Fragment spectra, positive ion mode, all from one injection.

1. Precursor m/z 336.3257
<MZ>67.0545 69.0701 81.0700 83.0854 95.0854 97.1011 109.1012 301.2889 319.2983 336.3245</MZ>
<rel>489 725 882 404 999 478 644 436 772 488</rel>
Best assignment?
The ion is C22H42NO+. Estimated probability 0.99. Eluted at 461 s.
Annotated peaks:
- 67.0545: C5H7+
- 69.0701: C5H9+
- 81.0700: C6H9+
- 83.0854: C6H11+
- 95.0854: C7H11+
- 97.1011: C7H13+
- 109.1012: C8H13+
- 301.2889: C22H37+ loss of H2O + NH3
- 319.2983: C22H39O+ loss of NH3
- 336.3245: precursor

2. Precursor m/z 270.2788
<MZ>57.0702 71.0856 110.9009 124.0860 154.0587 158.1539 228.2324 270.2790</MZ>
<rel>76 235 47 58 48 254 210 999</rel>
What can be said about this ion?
Ion C17H36NO+, likely [M+H]+ of C17H35NO; structure open. Estimated probability 0.92. Eluted at 471 s.
Ranked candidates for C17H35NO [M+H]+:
- N,N-bis(2-ethylhexyl)formamide, CCCCC(CC)CN(C=O)CC(CC)CCCC (0.28)
- N,N-dioctylformamide, CCCCCCCCN(C=O)CCCCCCCC (0.06)
- N-octylnonanamide, CCCCCCCCNC(=O)CCCCCCCC (0.04)
- something else (0.62)
Annotated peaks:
- 57.0702: C4H9+
- 71.0856: C5H11+
- 158.1539: C9H20NO+
- 228.2324: C14H30NO+ loss of C3H6
- 270.2790: precursor

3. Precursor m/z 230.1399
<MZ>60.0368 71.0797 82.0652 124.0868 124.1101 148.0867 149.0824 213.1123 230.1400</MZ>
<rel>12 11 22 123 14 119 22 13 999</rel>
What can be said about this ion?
The ion is C12H16N5+. Estimated probability 0.98. Eluted at 480 s.
Annotated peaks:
- 82.0652: C5H8N+
- 124.0868: C6H10N3+
- 148.0867: C8H10N3+ loss of C4H6N2
- 149.0824: C7H9N4+ loss of C5H7N
- 230.1400: precursor

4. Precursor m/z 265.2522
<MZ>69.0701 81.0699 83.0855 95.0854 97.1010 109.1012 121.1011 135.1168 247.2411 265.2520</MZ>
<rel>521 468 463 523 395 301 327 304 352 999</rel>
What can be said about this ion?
[M+H-H2O]+ of FA 18:1, C18H34O2; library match, given at the level the spectrum supports. Compound class: fatty acid. Eluted at 503 s.
Annotated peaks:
- 69.0701: C5H9+
- 81.0699: C6H9+
- 83.0855: C6H11+
- 95.0854: C7H11+
- 97.1010: C7H13+
- 109.1012: C8H13+
- 121.1011: C9H13+
- 135.1168: C10H15+
- 247.2411: C18H31+ loss of H2O
- 265.2520: precursor

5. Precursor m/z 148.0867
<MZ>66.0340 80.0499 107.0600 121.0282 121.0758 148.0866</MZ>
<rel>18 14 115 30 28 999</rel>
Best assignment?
The ion is C8H10N3+. Estimated probability 1.00. Eluted at 529 s.
Annotated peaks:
- 66.0340: C4H4N+ loss of C4H6N2
- 80.0499: C5H6N+ loss of C3H4N2
- 107.0600: C6H7N2+ loss of C2H3N
- 121.0758: C7H9N2+ loss of HCN
- 148.0866: precursor

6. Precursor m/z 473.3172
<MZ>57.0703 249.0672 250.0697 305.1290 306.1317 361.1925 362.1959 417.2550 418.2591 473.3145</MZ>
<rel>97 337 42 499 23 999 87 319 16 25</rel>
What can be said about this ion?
Ion C29H46O3P+, likely [M+H]+ of C29H45O3P; structure open. Likely class: Benzene and substituted derivatives. Estimated probability 0.94. Eluted at 545 s.
Ranked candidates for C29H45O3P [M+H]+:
- CC(C)(C)c1ccc(OP(C)(=O)Oc2ccc(C(C)(C)C)cc2C(C)(C)C)c(C(C)(C)C)c1 (0.25)
- bis(2,4-ditert-butylphenyl) methyl phosphite, COP(Oc1ccc(C(C)(C)C)cc1C(C)(C)C)Oc1ccc(C(C)(C)C)cc1C(C)(C)C (0.14)
- Cc1cc(C(C)(C)C)c(OP(O)Oc2ccc(C(C)(C)C)cc2C(C)(C)C)c(C(C)(C)C)c1 (0.11)
- something else (0.50)
Annotated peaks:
- 57.0703: C4H9+
- 249.0672: C13H14O3P+
- 305.1290: C17H22O3P+
- 361.1925: C21H30O3P+
- 417.2550: C25H38O3P+ loss of C4H8
- 473.3145: precursor

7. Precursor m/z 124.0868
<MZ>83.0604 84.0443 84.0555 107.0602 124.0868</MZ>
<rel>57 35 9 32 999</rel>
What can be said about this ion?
The ion is C6H10N3+. Likely class: Diazines. Estimated probability 1.00. Eluted at 557 s.
Annotated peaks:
- 83.0604: C4H7N2+ loss of C2H3N
- 84.0555: C3H6N3+ loss of C3H4
- 107.0602: C6H7N2+ loss of NH3
- 124.0868: precursor

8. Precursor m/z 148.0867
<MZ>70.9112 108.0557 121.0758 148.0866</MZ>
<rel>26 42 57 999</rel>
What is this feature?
Ion C8H10N3+, likely [M+H]+ of C8H9N3; structure open. Estimated probability 0.92. Eluted at 559 s.
Ranked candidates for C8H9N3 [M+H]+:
- 7-methylidene-6,8-dihydro-5H-pyrido[2,3-d]pyrimidine, C=C1CCc2cncnc2N1 (0.06)
- 6-methyl-1,2-dihydropyrido[3,2-c]pyridazine, Cc1ccc2c(n1)C=CNN2 (0.04)
- something else (0.90)
Annotated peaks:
- 108.0557: C5H6N3+ loss of C3H4
- 121.0758: C7H9N2+ loss of HCN
- 148.0866: precursor

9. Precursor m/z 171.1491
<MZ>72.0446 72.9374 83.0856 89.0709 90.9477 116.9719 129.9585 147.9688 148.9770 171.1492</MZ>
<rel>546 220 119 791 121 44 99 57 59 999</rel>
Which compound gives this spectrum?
Ion C9H19N2O+, likely [M+H]+ of C9H18N2O; structure open. Estimated probability 0.98. Eluted at 562 s.
Ranked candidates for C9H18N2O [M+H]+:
- 3-Cyclohexyl-1,1-dimethylurea, CN(C)C(=O)NC1CCCCC1 (0.42)
- something else (0.58)
Annotated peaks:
- 72.0446: C3H6NO+ loss of C6H13N
- 83.0856: C6H11+ loss of C3H8N2O
- 89.0709: C3H9N2O+ loss of C6H10
- 171.1492: precursor

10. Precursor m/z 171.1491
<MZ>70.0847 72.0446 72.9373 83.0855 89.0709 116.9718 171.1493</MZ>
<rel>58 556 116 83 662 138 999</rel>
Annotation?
Ion C9H19N2O+, likely [M+H]+ of C9H18N2O; structure open. Estimated probability 0.98. Eluted at 602 s.
Ranked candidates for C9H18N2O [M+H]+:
- 3-Cyclohexyl-1,1-dimethylurea, CN(C)C(=O)NC1CCCCC1 (0.42)
- something else (0.58)
Annotated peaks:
- 72.0446: C3H6NO+ loss of C6H13N
- 83.0855: C6H11+ loss of C3H8N2O
- 89.0709: C3H9N2O+ loss of C6H10
- 171.1493: precursor

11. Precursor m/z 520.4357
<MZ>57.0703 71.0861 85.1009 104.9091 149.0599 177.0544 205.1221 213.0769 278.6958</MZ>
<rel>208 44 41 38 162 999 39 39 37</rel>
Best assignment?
Ion C32H58NO4+, likely [M+NH4]+ of C32H54O4; structure open. Estimated probability 0.98. Eluted at 606 s.
Annotated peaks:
- 57.0703: C4H9+
- 71.0861: C5H11+
- 85.1009: C6H13+
- 149.0599: C9H9O2+
- 177.0544: C10H9O3+

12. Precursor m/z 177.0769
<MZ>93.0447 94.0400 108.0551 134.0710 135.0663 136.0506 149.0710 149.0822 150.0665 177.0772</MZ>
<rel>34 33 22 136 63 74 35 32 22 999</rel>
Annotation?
The ion is C8H9N4O+. Estimated probability 0.99. Eluted at 702 s.
Annotated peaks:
- 93.0447: C5H5N2+ loss of C3H4N2O
- 94.0400: C4H4N3+ loss of C4H5NO
- 108.0551: C5H6N3+ loss of C3H3NO
- 134.0710: C7H8N3+ loss of HNCO
- 135.0663: C6H7N4+ loss of C2H2O
- 136.0506: C6H6N3O+ loss of C2H3N
- 149.0822: C7H9N4+ loss of CO
- 150.0665: C7H8N3O+ loss of HCN
- 177.0772: precursor

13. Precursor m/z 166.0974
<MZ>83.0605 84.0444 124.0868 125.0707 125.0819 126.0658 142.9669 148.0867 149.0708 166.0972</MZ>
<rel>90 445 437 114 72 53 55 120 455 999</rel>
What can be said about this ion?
The ion is C8H12N3O+. Estimated probability 1.00. Eluted at 703 s.
Annotated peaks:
- 83.0605: C4H7N2+ loss of C4H5NO
- 84.0444: C4H6NO+ loss of C4H6N2
- 124.0868: C6H10N3+ loss of C2H2O
- 125.0707: C6H9N2O+ loss of C2H3N
- 126.0658: C5H8N3O+ loss of C3H4
- 148.0867: C8H10N3+ loss of H2O
- 149.0708: C8H9N2O+ loss of NH3
- 166.0972: precursor

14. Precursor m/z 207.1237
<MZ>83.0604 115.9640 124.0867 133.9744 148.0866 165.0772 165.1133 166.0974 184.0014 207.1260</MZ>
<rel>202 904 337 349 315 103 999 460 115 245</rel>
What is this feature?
The ion is C10H15N4O+. Estimated probability 0.95. Eluted at 704 s.
Annotated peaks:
- 83.0604: C4H7N2+
- 124.0867: C6H10N3+ loss of C4H5NO
- 148.0866: C8H10N3+ loss of C2H5NO
- 165.0772: C7H9N4O+ loss of C3H6
- 165.1133: C8H13N4+ loss of C2H2O
- 166.0974: C8H12N3O+ loss of C2H3N
- 207.1260: precursor

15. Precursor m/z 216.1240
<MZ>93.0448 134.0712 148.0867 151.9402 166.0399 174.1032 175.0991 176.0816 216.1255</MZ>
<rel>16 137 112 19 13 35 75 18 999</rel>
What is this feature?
The ion is C11H14N5+. Estimated probability 1.00. Eluted at 704 s.
Annotated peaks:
- 93.0448: C5H5N2+
- 134.0712: C7H8N3+ loss of C4H6N2
- 148.0867: C8H10N3+ loss of C3H4N2
- 174.1032: C10H12N3+ loss of CH2N2
- 216.1255: precursor

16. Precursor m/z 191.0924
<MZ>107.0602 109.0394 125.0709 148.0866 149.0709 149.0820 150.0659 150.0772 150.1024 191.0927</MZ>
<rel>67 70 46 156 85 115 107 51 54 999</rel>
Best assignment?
The ion is C9H11N4O+. Estimated probability 0.99. Eluted at 704 s.
Annotated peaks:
- 107.0602: C6H7N2+ loss of C3H4N2O
- 109.0394: C5H5N2O+ loss of C4H6N2
- 125.0709: C6H9N2O+ loss of C3H2N2
- 148.0866: C8H10N3+ loss of HNCO
- 149.0709: C8H9N2O+ loss of CH2N2
- 149.0820: C7H9N4+ loss of C2H2O
- 150.0659: C7H8N3O+ loss of C2H3N
- 191.0927: precursor

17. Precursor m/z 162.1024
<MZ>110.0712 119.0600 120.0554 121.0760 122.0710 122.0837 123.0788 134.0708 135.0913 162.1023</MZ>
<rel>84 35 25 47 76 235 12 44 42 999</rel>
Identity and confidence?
Ion C9H12N3+, likely [M+H]+ of C9H11N3; structure open. Estimated probability 0.79. Eluted at 705 s.
Annotated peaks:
- 110.0712: C5H8N3+ loss of C4H4
- 119.0600: C7H7N2+ loss of C2H5N
- 120.0554: C6H6N3+ loss of C3H6
- 121.0760: C7H9N2+ loss of C2H3N
- 122.0710: C6H8N3+ loss of C3H4
- 122.0837: C7H10N2+•
- 134.0708: C7H8N3+ loss of C2H4
- 135.0913: C8H11N2+ loss of HCN
- 162.1023: precursor

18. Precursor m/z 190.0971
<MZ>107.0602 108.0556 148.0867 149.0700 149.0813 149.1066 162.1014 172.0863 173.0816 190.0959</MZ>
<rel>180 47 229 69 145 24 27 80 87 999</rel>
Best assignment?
The ion is C10H12N3O+. Estimated probability 1.00. Eluted at 705 s.
Annotated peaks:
- 107.0602: C6H7N2+ loss of C4H5NO
- 108.0556: C5H6N3+ loss of C5H6O
- 148.0867: C8H10N3+ loss of C2H2O
- 149.0700: C8H9N2O+ loss of C2H3N
- 172.0863: C10H10N3+ loss of H2O
- 190.0959: precursor

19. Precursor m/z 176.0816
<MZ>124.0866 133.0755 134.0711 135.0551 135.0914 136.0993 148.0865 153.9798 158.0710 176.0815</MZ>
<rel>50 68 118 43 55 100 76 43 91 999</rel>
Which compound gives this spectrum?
The ion is C9H10N3O+. Estimated probability 0.91. Eluted at 706 s.
Annotated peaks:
- 133.0755: C8H9N2+ loss of HNCO
- 134.0711: C7H8N3+ loss of C2H2O
- 135.0551: C7H7N2O+ loss of C2H3N
- 148.0865: C8H10N3+ loss of CO
- 158.0710: C9H8N3+ loss of H2O
- 176.0815: precursor

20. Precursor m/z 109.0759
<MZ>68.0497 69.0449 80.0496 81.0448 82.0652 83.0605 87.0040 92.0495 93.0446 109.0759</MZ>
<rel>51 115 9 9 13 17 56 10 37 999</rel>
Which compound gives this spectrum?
The ion is C6H9N2+. Estimated probability 0.90. Eluted at 707 s.
Annotated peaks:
- 68.0497: C4H6N+ loss of C2H3N
- 69.0449: C3H5N2+ loss of C3H4
- 80.0496: C5H6N+ loss of CH3N
- 81.0448: C4H5N2+ loss of C2H4
- 82.0652: C5H8N+ loss of HCN
- 83.0605: C4H7N2+ loss of C2H2
- 92.0495: C6H6N+ loss of NH3
- 93.0446: C5H5N2+ loss of CH4
- 109.0759: precursor

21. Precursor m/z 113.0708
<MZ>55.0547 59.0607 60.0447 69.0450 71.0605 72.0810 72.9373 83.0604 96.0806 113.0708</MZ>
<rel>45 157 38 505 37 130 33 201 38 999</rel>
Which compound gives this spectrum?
Ion C5H9N2O+, likely [M+H]+ of C5H8N2O; structure open. Estimated probability 0.90. Eluted at 707 s.
Ranked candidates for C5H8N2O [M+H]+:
- OCCn1ccnc1 (0.18)
- something else (0.82)
Annotated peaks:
- 55.0547: C4H7+ loss of CH2N2O
- 59.0607: C2H7N2+ loss of C3H2O
- 60.0447: C2H6NO+ loss of C3H3N
- 69.0450: C3H5N2+ loss of C2H4O
- 71.0605: C3H7N2+ loss of C2H2O
- 83.0604: C4H7N2+ loss of CH2O
- 113.0708: precursor

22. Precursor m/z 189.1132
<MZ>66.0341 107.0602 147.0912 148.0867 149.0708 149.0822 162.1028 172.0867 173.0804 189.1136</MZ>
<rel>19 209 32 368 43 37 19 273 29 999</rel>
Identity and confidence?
The ion is C10H13N4+. Possibly formed in the source. Estimated probability 1.00. Eluted at 707 s.
Annotated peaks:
- 66.0341: C4H4N+
- 107.0602: C6H7N2+ loss of C4H6N2
- 147.0912: C9H11N2+ loss of CH2N2
- 148.0867: C8H10N3+ loss of C2H3N
- 149.0822: C7H9N4+ loss of C3H4
- 162.1028: C9H12N3+ loss of HCN
- 172.0867: C10H10N3+ loss of NH3
- 189.1136: precursor

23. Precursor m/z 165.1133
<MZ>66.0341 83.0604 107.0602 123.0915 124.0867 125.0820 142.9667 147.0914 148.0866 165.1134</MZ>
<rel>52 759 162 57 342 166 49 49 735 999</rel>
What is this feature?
The ion is C8H13N4+. Estimated probability 1.00. Eluted at 708 s.
Annotated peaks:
- 66.0341: C4H4N+ loss of C4H9N3
- 83.0604: C4H7N2+ loss of C4H6N2
- 107.0602: C6H7N2+ loss of C2H6N2
- 123.0915: C7H11N2+ loss of CH2N2
- 124.0867: C6H10N3+ loss of C2H3N
- 125.0820: C5H9N4+ loss of C3H4
- 148.0866: C8H10N3+ loss of NH3
- 165.1134: precursor

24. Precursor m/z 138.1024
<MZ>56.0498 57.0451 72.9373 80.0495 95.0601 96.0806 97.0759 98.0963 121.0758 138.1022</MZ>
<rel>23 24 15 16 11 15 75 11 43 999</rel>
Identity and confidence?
The ion is C7H12N3+. Estimated probability 1.00. Eluted at 708 s.
Annotated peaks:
- 56.0498: C3H6N+ loss of C4H6N2
- 57.0451: C2H5N2+ loss of C5H7N
- 80.0495: C5H6N+ loss of C2H6N2
- 95.0601: C5H7N2+ loss of C2H5N
- 96.0806: C6H10N+ loss of CH2N2
- 97.0759: C5H9N2+ loss of C2H3N
- 98.0963: C6H12N+ loss of CN2
- 121.0758: C7H9N2+ loss of NH3
- 138.1022: precursor

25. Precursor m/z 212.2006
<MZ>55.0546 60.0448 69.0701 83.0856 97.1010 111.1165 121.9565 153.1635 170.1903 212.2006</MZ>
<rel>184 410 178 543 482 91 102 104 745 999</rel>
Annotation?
The ion is C13H26NO+. Estimated probability 1.00. Eluted at 710 s.
Annotated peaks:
- 55.0546: C4H7+
- 60.0448: C2H6NO+
- 69.0701: C5H9+
- 83.0856: C6H11+
- 97.1010: C7H13+
- 111.1165: C8H15+
- 153.1635: C11H21+ loss of C2H5NO
- 170.1903: C11H24N+ loss of C2H2O
- 212.2006: precursor

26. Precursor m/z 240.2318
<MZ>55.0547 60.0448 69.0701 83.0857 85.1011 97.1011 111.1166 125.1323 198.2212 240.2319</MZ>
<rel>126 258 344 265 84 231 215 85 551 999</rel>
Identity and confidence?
The ion is C15H30NO+. Estimated probability 1.00. Eluted at 710 s.
Annotated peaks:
- 55.0547: C4H7+
- 60.0448: C2H6NO+
- 69.0701: C5H9+
- 83.0857: C6H11+
- 85.1011: C6H13+
- 97.1011: C7H13+
- 111.1166: C8H15+
- 125.1323: C9H17+
- 198.2212: C13H28N+ loss of C2H2O
- 240.2319: precursor

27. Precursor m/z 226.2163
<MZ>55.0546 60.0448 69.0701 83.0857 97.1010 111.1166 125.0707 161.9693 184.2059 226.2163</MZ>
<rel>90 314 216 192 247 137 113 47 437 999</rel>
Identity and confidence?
The ion is C14H28NO+. Estimated probability 1.00. Eluted at 710 s.
Annotated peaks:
- 55.0546: C4H7+
- 60.0448: C2H6NO+
- 69.0701: C5H9+
- 83.0857: C6H11+
- 97.1010: C7H13+
- 111.1166: C8H15+
- 184.2059: C12H26N+ loss of C2H2O
- 226.2163: precursor

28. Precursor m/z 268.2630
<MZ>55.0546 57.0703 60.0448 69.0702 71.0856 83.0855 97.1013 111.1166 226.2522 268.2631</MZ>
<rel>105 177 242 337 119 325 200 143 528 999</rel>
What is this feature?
Ion formula probably C17H34NO+. Estimated probability 0.88. Eluted at 711 s.
Annotated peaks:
- 55.0546: C4H7+
- 57.0703: C4H9+
- 60.0448: C2H6NO+
- 69.0702: C5H9+
- 71.0856: C5H11+
- 83.0855: C6H11+
- 97.1013: C7H13+
- 111.1166: C8H15+
- 226.2522: C15H32N+ loss of C2H2O
- 268.2631: precursor

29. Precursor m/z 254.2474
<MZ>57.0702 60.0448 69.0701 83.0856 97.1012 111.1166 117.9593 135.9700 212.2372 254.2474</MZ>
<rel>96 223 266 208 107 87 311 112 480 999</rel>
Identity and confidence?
The ion is C16H32NO+. Estimated probability 0.98. Eluted at 711 s.
Ranked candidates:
- N-(3-hydroxytetradecan-2-yl)acetamide, CCCCCCCCCCCC(O)C(C)NC(C)=O as [M+H-H2O]+ (0.30)
- N-[(Z)-tetradec-9-enyl]acetamide, CCCCC=CCCCCCCCCNC(C)=O as [M+H]+ (0.09)
- something else (0.61)
Annotated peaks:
- 57.0702: C4H9+
- 60.0448: C2H6NO+
- 69.0701: C5H9+
- 83.0856: C6H11+
- 97.1012: C7H13+
- 111.1166: C8H15+
- 212.2372: C14H30N+ loss of C2H2O
- 254.2474: precursor

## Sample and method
Source: Homo sapiens
Acquired on: Q Exactive
Study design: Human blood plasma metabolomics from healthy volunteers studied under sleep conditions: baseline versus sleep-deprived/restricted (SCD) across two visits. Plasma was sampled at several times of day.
Extract: methanol-water (4:1)
Material: blood plasma
Method: C18 positive mode Q Exactive
Sampling clock time: 17:20
Clinical group: sleep deprivation
Time: Visit1
Dataset: ONR Primary - Human-Plasma
MassIVE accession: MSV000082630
